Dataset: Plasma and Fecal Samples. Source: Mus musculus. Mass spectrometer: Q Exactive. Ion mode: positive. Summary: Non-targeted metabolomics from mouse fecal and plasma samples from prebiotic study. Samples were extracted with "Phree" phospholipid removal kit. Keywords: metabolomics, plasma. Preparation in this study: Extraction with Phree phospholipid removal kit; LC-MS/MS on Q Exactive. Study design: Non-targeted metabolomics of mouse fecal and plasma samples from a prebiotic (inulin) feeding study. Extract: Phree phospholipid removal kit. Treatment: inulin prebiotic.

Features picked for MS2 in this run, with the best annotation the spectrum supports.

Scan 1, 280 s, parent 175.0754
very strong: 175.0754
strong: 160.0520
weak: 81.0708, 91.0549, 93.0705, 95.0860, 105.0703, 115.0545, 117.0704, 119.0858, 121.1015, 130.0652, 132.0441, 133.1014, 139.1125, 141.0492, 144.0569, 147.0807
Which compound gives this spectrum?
Composition C11H11O2+; not identified further.
Assigned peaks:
- 175.0754 C11H11O2+ precursor
- 160.0520 C10H8O2+•
- 147.0807 C10H11O+ (loss of CO)
- 119.0858 C9H11+ (loss of C2O2)
- 117.0704 C9H9+ (loss of C2H2O2)
- 115.0545 C9H7+ (loss of C2H4O2)
- 105.0703 C8H9+ (loss of C3H2O2)
- 93.0705 C7H9+ (loss of C4H2O2)
- 91.0549 C7H7+ (loss of C4H4O2)

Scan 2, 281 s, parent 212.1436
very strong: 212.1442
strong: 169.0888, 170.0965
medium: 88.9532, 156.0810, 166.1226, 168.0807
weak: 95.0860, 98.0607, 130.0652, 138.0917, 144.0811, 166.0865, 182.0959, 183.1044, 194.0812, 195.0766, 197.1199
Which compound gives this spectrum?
Composition C15H18N+; not identified further.
Assigned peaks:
- 212.1442 C15H18N+ precursor
- 197.1199 C14H15N+•
- 183.1044 C13H13N+•
- 182.0959 C13H12N+ (loss of C2H6)
- 170.0965 C12H12N+ (loss of C3H6)
- 169.0888 C12H11N+•
- 168.0807 C12H10N+ (loss of C3H8)
- 156.0810 C11H10N+ (loss of C4H8)
- 144.0811 C10H10N+ (loss of C5H8)
- 130.0652 C9H8N+ (loss of C6H10)
- 95.0860 C7H11+

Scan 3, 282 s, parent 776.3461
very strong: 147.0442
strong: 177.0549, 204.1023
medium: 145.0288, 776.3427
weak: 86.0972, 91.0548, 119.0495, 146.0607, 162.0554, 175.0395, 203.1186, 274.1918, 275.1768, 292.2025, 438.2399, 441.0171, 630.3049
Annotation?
Not annotated.

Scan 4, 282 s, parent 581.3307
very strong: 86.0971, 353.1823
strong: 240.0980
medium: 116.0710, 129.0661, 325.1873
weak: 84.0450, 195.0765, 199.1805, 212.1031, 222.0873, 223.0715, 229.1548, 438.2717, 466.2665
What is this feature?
C27H45N6O8+; most likely C27H44N6O8 as [M+H]+. No structure assigned.
Assigned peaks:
- 466.2665 C22H36N5O6+
- 438.2717 C21H36N5O5+
- 353.1823 C16H25N4O5+
- 240.0980 C10H14N3O4+
- 229.1548 C11H21N2O3+
- 212.1031 C9H14N3O3+
- 129.0661 C5H9N2O2+
- 116.0710 C5H10NO2+
- 86.0971 C5H12N+
- 84.0450 C4H6NO+

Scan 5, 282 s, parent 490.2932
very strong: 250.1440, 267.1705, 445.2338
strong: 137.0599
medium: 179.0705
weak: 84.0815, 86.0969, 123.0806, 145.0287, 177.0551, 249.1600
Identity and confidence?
Not annotated.

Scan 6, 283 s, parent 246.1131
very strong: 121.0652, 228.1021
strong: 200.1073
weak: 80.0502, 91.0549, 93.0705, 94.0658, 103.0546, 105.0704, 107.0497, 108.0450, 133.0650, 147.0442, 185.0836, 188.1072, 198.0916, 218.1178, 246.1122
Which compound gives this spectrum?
Composition C14H16NO3+; not identified further.
Assigned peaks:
- 246.1122 C14H16NO3+ precursor
- 228.1021 C14H14NO2+ (loss of H2O)
- 200.1073 C13H14NO+ (loss of CH2O2)
- 188.1072 C12H14NO+ (loss of C2H2O2)
- 133.0650 C9H9O+
- 121.0652 C8H9O+
- 107.0497 C7H7O+
- 93.0705 C7H9+
- 80.0502 C5H6N+

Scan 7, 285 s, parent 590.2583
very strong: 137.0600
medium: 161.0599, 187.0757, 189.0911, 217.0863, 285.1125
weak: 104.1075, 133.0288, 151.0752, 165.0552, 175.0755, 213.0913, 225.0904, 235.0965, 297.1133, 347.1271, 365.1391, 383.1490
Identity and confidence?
C30H40NO11+; most likely C30H36O11 as [M+NH4]+. No structure assigned.
Assigned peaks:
- 383.1490 C22H23O6+
- 365.1391 C22H21O5+
- 297.1133 C18H17O4+
- 285.1125 C17H17O4+
- 235.0965 C13H15O4+
- 217.0863 C13H13O3+
- 213.0913 C14H13O2+
- 189.0911 C12H13O2+
- 187.0757 C12H11O2+
- 175.0755 C11H11O2+
- 165.0552 C9H9O3+
- 161.0599 C10H9O2+
- 151.0752 C9H11O2+
- 137.0600 C8H9O2+
- 133.0288 C8H5O2+

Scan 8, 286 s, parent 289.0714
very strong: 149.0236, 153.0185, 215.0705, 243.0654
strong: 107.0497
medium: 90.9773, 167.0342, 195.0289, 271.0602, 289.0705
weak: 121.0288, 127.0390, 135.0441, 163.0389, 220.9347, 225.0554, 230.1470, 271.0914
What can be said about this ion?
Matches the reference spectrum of Dihydrokaempferol. Formula C15H12O6, ion [M+H]+, structure O=C1c2c(O)cc(O)cc2OC(c2ccc(O)cc2)C1O. A positional isomer or stereoisomer could give the same spectrum. Class: Phenylpropanoids and polyketides > Flavonoids.
Assigned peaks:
- 289.0705 C15H13O6+ precursor
- 271.0602 C15H11O5+ (loss of H2O)
- 243.0654 C14H11O4+ (loss of CH2O2)
- 215.0705 C13H11O3+ (loss of C2H2O3)
- 195.0289 C9H7O5+ (piece *C1Oc2cc(O)cc(O)c2C(=O)C1O)
- 167.0342 C8H7O4+
- 153.0185 C7H5O4+
- 149.0236 C8H5O3+
- 135.0441 C8H7O2+
- 121.0288 C7H5O2+
- 107.0497 C7H7O+

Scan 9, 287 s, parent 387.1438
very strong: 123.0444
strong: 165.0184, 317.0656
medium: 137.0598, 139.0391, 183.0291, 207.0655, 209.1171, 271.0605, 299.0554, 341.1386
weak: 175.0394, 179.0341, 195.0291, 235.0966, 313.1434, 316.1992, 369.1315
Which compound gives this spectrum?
Best ion formula, uncertain: C21H23O7+.
Assigned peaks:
- 341.1386 C20H21O5+ (loss of CH2O2)
- 317.0656 C16H13O7+ (loss of C5H10)
- 313.1434 C19H21O4+ (loss of C2H2O3)
- 299.0554 C16H11O6+ (loss of C5H12O)
- 271.0605 C15H11O5+
- 235.0966 C13H15O4+
- 209.1171 C12H17O3+
- 207.0655 C11H11O4+
- 195.0291 C9H7O5+
- 183.0291 C8H7O5+
- 179.0341 C9H7O4+
- 175.0394 C10H7O3+
- 165.0184 C8H5O4+
- 139.0391 C7H7O3+
- 137.0598 C8H9O2+
- 123.0444 C7H7O2+

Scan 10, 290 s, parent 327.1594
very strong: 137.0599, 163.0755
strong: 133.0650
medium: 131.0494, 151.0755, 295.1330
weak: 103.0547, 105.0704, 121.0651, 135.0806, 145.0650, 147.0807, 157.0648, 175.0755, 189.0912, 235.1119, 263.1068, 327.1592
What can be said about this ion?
Composition C20H23O4+; not identified further.
Structure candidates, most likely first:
- Secoisolariciresinol, COc1cc(CC(CO)C(CO)Cc2ccc(O)c(OC)c2)ccc1O as [M+H-2H2O]+ 0.30
- COc1ccc2c(c1)CC(C1COc3ccc(OC)cc3C1)CO2 as [M+H]+ 0.03
- something else 0.67
Assigned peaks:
- 327.1592 C20H23O4+ precursor
- 295.1330 C19H19O3+ (loss of CH4O)
- 263.1068 C18H15O2+ (loss of C2H8O2)
- 163.0755 C10H11O2+
- 151.0755 C9H11O2+
- 145.0650 C10H9O+
- 137.0599 C8H9O2+
- 135.0806 C9H11O+
- 133.0650 C9H9O+
- 131.0494 C9H7O+
- 121.0651 C8H9O+
- 105.0704 C8H9+
- 103.0547 C8H7+

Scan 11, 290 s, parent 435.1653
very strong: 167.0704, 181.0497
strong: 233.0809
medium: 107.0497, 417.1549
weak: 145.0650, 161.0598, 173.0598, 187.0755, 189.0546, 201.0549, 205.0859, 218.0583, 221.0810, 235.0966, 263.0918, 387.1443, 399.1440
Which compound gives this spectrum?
C22H27O9+; most likely C22H26O9 as [M+H]+. No structure assigned.
Structure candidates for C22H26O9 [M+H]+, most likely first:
- Ciwujiatone, COc1cc(C(=O)C2COC(c3cc(OC)c(O)c(OC)c3)C2CO)cc(OC)c1O 0.45
- COc1cc(C2OCC3C2COC3(O)c2cc(OC)c(O)c(OC)c2)cc(OC)c1O (in silico) 0.03
- something else 0.52
Assigned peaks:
- 417.1549 C22H25O8+ (loss of H2O)
- 399.1440 C22H23O7+ (loss of 2 H2O)
- 387.1443 C21H23O7+ (loss of CH4O2)
- 263.0918 C14H15O5+
- 235.0966 C13H15O4+
- 233.0809 C13H13O4+
- 221.0810 C12H13O4+
- 205.0859 C12H13O3+
- 201.0549 C12H9O3+
- 189.0546 C11H9O3+
- 187.0755 C12H11O2+
- 181.0497 C9H9O4+
- 173.0598 C11H9O2+
- 167.0704 C9H11O3+
- 161.0598 C10H9O2+
- 145.0650 C10H9O+
- 107.0497 C7H7O+

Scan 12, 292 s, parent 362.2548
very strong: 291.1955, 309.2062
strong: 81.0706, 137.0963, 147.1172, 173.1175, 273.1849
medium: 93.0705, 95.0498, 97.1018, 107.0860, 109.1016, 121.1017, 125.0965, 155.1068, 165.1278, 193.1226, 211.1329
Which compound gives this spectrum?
Composition C18H36NO6+; not identified further.
Assigned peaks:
- 309.2062 C18H29O4+ (loss of 2 H2O + NH3)
- 291.1955 C18H27O3+ (loss of H9NO3)
- 273.1849 C18H25O2+ (loss of H11NO4)
- 193.1226 C12H17O2+
- 173.1175 C9H17O3+
- 165.1278 C11H17O+
- 155.1068 C9H15O2+
- 147.1172 C11H15+
- 137.0963 C9H13O+
- 125.0965 C8H13O+
- 121.1017 C9H13+
- 109.1016 C8H13+
- 107.0860 C8H11+
- 97.1018 C7H13+
- 95.0498 C6H7O+
- 93.0705 C7H9+
- 81.0706 C6H9+

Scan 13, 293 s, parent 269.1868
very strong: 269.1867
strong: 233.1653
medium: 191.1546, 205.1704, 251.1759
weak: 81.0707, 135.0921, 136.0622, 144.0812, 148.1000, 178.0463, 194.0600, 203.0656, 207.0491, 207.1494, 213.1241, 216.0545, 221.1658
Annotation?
C14H25N2O3+; most likely C14H24N2O3 as [M+H]+. No structure assigned.
Assigned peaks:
- 269.1867 C14H25N2O3+ precursor
- 251.1759 C14H23N2O2+ (loss of H2O)
- 233.1653 C14H21N2O+ (loss of 2 H2O)
- 221.1658 C13H21N2O+ (loss of CH4O2)
- 213.1241 C10H17N2O3+ (loss of C4H8)
- 207.1494 C12H19N2O+ (loss of C2H6O2)
- 205.1704 C13H21N2+ (loss of CH2O2 + H2O)
- 191.1546 C12H19N2+ (loss of C2H6O3)
- 144.0812 C10H10N+
- 135.0921 C8H11N2+
- 81.0707 C6H9+

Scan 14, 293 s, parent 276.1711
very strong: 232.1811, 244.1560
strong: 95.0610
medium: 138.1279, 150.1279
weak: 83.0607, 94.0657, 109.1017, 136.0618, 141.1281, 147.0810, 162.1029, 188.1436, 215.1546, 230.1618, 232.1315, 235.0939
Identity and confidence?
Composition C15H22N3O2+; not identified further.
Structure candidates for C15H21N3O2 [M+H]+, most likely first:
- CCCCCc1cccn1C(Cc1cnc[nH]1)C(=O)O (in silico) 0.12
- something else 0.88
Assigned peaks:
- 232.1811 C14H22N3+ (loss of CO2)
- 188.1436 C13H18N+ (loss of C2H4N2O2)
- 162.1029 C9H12N3+
- 150.1279 C10H16N+
- 141.1281 C9H17O+
- 138.1279 C9H16N+
- 109.1017 C8H13+
- 95.0610 C5H7N2+
- 94.0657 C6H8N+

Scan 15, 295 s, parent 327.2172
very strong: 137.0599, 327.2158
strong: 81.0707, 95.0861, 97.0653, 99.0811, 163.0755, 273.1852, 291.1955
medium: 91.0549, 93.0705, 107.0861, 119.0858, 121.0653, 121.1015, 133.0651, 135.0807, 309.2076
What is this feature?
C18H31O5+; most likely C18H30O5 as [M+H]+. No structure assigned.
Assigned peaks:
- 327.2158 C18H31O5+ precursor
- 309.2076 C18H29O4+ (loss of H2O)
- 291.1955 C18H27O3+ (loss of 2 H2O)
- 273.1852 C18H25O2+ (loss of 3 H2O)
- 163.0755 C10H11O2+
- 137.0599 C8H9O2+
- 135.0807 C9H11O+
- 133.0651 C9H9O+
- 121.1015 C9H13+
- 121.0653 C8H9O+
- 119.0858 C9H11+
- 107.0861 C8H11+
- 99.0811 C6H11O+
- 97.0653 C6H9O+
- 95.0861 C7H11+
- 93.0705 C7H9+
- 91.0549 C7H7+
- 81.0707 C6H9+

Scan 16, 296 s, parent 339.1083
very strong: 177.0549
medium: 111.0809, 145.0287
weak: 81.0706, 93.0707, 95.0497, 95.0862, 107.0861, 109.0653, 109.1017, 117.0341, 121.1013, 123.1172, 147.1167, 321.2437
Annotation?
Composition C16H19O8+; not identified further.
Assigned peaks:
- 177.0549 C10H9O3+
- 145.0287 C9H5O2+
- 111.0809 C7H11O+
- 109.0653 C7H9O+

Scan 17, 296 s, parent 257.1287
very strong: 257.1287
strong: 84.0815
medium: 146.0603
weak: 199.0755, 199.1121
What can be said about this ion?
Composition C15H17N2O2+; not identified further.
Assigned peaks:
- 257.1287 C15H17N2O2+ precursor
- 146.0603 C9H8NO+
- 84.0815 C5H10N+

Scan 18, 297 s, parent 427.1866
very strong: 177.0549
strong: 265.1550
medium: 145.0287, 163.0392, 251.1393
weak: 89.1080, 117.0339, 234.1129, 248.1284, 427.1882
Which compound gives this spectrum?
C23H27N2O6+; most likely C23H26N2O6 as [M+H]+. No structure assigned. Likely class: Phenols.
Structure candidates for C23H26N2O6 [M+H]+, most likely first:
- COc1cc(C=CC(=O)NCCCCNC(=O)C=Cc2ccc(O)c(O)c2)ccc1O (in silico) 0.20
- something else 0.80
Assigned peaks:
- 427.1882 C23H27N2O6+ precursor
- 265.1550 C14H21N2O3+
- 251.1393 C13H19N2O3+
- 248.1284 C14H18NO3+
- 234.1129 C13H16NO3+
- 177.0549 C10H9O3+
- 163.0392 C9H7O3+
- 145.0287 C9H5O2+
- 89.1080 C4H13N2+

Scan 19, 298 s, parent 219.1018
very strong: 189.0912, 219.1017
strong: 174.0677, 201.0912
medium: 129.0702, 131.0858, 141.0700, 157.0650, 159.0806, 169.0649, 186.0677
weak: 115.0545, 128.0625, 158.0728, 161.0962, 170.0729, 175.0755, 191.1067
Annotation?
Composition C13H15O3+; not identified further.
Assigned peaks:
- 219.1017 C13H15O3+ precursor
- 201.0912 C13H13O2+ (loss of H2O)
- 191.1067 C12H15O2+ (loss of CO)
- 189.0912 C12H13O2+ (loss of CH2O)
- 186.0677 C12H10O2+•
- 175.0755 C11H11O2+ (loss of C2H4O)
- 174.0677 C11H10O2+•
- 169.0649 C12H9O+ (loss of CH6O2)
- 159.0806 C11H11O+ (loss of C2H4O2)
- 157.0650 C11H9O+ (loss of C2H6O2)
- 141.0700 C11H9+ (loss of C2H6O3)
- 131.0858 C10H11+ (loss of C3H4O3)
- 129.0702 C10H9+ (loss of C3H6O3)

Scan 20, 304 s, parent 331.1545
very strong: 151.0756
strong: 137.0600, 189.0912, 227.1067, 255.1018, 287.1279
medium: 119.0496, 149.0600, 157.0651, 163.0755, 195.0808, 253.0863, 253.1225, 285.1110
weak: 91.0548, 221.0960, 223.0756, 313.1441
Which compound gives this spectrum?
Composition C19H23O5+; not identified further.
Assigned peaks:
- 313.1441 C19H21O4+ (loss of H2O)
- 287.1279 C17H19O4+ (loss of C2H4O)
- 255.1018 C16H15O3+ (loss of C3H8O2)
- 253.1225 C17H17O2+ (loss of C2H6O3)
- 253.0863 C16H13O3+ (loss of C3H10O2)
- 227.1067 C15H15O2+
- 221.0960 C16H13O+
- 195.0808 C14H11O+
- 189.0912 C12H13O2+
- 163.0755 C10H11O2+
- 157.0651 C11H9O+
- 151.0756 C9H11O2+
- 149.0600 C9H9O2+
- 137.0600 C8H9O2+
- 119.0496 C8H7O+
- 91.0548 C7H7+

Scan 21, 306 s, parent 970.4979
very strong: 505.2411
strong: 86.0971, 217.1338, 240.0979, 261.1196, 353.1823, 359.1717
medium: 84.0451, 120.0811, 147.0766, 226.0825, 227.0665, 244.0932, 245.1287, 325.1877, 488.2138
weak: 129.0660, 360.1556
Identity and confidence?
C45H68N11O13+; most likely C45H67N11O13 as [M+H]+. No structure assigned. Likely class: Polypeptides.
Assigned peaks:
- 360.1556 C18H22N3O5+
- 261.1196 C9H17N4O5+
- 245.1287 C14H17N2O2+
- 244.0932 C9H14N3O5+
- 240.0979 C10H14N3O4+
- 227.0665 C9H11N2O5+
- 226.0825 C9H12N3O4+
- 217.1338 C13H17N2O+
- 147.0766 C5H11N2O3+
- 129.0660 C5H9N2O2+
- 120.0811 C8H10N+
- 86.0971 C5H12N+
- 84.0451 C4H6NO+

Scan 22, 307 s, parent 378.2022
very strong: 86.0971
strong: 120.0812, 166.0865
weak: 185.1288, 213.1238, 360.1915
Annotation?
C19H28N3O5+; most likely C19H27N3O5 as [M+H]+. No structure assigned.
Assigned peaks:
- 360.1915 C19H26N3O4+ (loss of H2O)
- 213.1238 C10H17N2O3+
- 185.1288 C9H17N2O2+
- 166.0865 C9H12NO2+
- 120.0812 C8H10N+
- 86.0971 C5H12N+

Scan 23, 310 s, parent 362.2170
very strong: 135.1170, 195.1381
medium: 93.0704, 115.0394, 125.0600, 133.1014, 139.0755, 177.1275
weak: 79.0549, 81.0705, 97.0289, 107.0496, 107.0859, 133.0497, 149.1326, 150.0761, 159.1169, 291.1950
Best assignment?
Level 3: related to the [M+NH4]+ ion of 2-[2-[(Z)-pent-2-enyl]-3-[3,4,5-trihydroxy-6-(hydroxymethyl)oxan-2-yl]oxycyclopentyl]acetic acid, CCC=CCC1C(CC(=O)O)CCC1OC1OC(CO)C(O)C(O)C1O, with -CH2O (-30.0106 Da). So [M+NH4]+ of C17H28O7. The link is tentative.
Assigned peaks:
- 195.1381 C12H19O2+
- 177.1275 C12H17O+
- 159.1169 C12H15+
- 149.1326 C11H17+
- 139.0755 C8H11O2+
- 135.1170 C10H15+
- 133.1014 C10H13+
- 125.0600 C7H9O2+
- 115.0394 C5H7O3+
- 107.0859 C8H11+
- 107.0496 C7H7O+
- 97.0289 C5H5O2+
- 93.0704 C7H9+
- 81.0705 C6H9+
- 79.0549 C6H7+

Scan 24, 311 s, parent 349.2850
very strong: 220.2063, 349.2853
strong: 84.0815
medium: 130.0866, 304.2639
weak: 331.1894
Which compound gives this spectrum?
Formula only (level 4): C21H36N2O2, [M+H]+.
Assigned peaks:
- 349.2853 C21H37N2O2+ precursor
- 304.2639 C20H34NO+ (loss of CH3NO)
- 220.2063 C15H26N+
- 130.0866 C6H12NO2+
- 84.0815 C5H10N+

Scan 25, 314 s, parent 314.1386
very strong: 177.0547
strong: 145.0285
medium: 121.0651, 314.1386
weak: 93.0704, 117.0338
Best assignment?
Neutral formula C18H19NO4 ([M+H]+); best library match feruloyltyramine, SMILES COc1cc(C=CC(O)=NCCc2ccc(O)cc2)ccc1O. Belongs to Benzenoids / Phenols.
Assigned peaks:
- 314.1386 C18H20NO4+ precursor
- 177.0547 C10H9O3+
- 145.0285 C9H5O2+
- 121.0651 C8H9O+ (piece *CCc1ccc(O)cc1)
- 117.0338 C8H5O+
- 93.0704 C7H9+

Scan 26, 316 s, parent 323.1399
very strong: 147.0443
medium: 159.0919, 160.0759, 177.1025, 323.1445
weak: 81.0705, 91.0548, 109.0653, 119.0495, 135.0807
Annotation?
N-(p-Coumaroyl) serotonin, O=C(C=Cc1ccc(O)cc1)NCCc1c[nH]c2ccc(O)cc12; C19H18N2O3, [M+H]+. No standard was run.
Structure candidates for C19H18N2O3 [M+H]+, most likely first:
- N-(p-Coumaroyl) serotonin, O=C(C=Cc1ccc(O)cc1)NCCc1c[nH]c2ccc(O)cc12 0.91
- something else 0.09
Assigned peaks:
- 177.1025 C10H13N2O+ (piece *NCCc1c[nH]c2ccc(O)cc12)
- 160.0759 C10H10NO+ (piece *CCc1c[nH]c2ccc(O)cc12)
- 159.0919 C10H11N2+
- 147.0443 C9H7O2+ coumaroyl acylium
- 119.0495 C8H7O+ (piece *C=Cc1ccc(O)cc1)

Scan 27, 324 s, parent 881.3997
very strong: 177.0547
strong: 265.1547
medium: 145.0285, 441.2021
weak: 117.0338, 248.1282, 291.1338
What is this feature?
Composition C48H57N4O12+; not identified further. Likely class: Cinnamic acids and derivatives.
Structure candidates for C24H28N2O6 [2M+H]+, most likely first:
- Diferuloyl putrescine, COc1cc(C=CC(=O)NCCCCNC(=O)C=Cc2ccc(O)c(OC)c2)ccc1O 0.30
- something else 0.70
Assigned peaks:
- 441.2021 C24H29N2O6+
- 291.1338 C15H19N2O4+
- 265.1547 C14H21N2O3+
- 248.1282 C14H18NO3+
- 177.0547 C10H9O3+
- 145.0285 C9H5O2+

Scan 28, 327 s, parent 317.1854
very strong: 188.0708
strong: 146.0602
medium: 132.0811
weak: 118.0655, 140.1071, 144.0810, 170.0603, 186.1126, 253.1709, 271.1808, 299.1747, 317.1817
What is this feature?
C18H25N2O3+; most likely C18H24N2O3 as [M+H]+. No structure assigned.
Assigned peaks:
- 299.1747 C18H23N2O2+ (loss of H2O)
- 271.1808 C17H23N2O+ (loss of CH2O2)
- 253.1709 C17H21N2+ (loss of CH2O2 + H2O)
- 188.0708 C11H10NO2+
- 186.1126 C9H16NO3+
- 146.0602 C9H8NO+
- 144.0810 C10H10N+
- 140.1071 C8H14NO+
- 132.0811 C9H10N+
- 118.0655 C8H8N+

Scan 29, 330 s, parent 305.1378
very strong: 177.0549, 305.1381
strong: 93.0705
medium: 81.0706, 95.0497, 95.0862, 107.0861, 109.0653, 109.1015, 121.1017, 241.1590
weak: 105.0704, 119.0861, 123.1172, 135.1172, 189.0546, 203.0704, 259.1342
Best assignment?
Composition C17H21O5+; not identified further.
Assigned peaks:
- 305.1381 C17H21O5+ precursor
- 259.1342 C16H19O3+ (loss of CH2O2)
- 203.0704 C12H11O3+
- 189.0546 C11H9O3+
- 177.0549 C10H9O3+
- 135.1172 C10H15+
- 123.1172 C9H15+
- 121.1017 C9H13+
- 119.0861 C9H11+
- 109.1015 C8H13+
- 109.0653 C7H9O+
- 107.0861 C8H11+
- 105.0704 C8H9+
- 95.0862 C7H11+
- 95.0497 C6H7O+
- 93.0705 C7H9+
- 81.0706 C6H9+
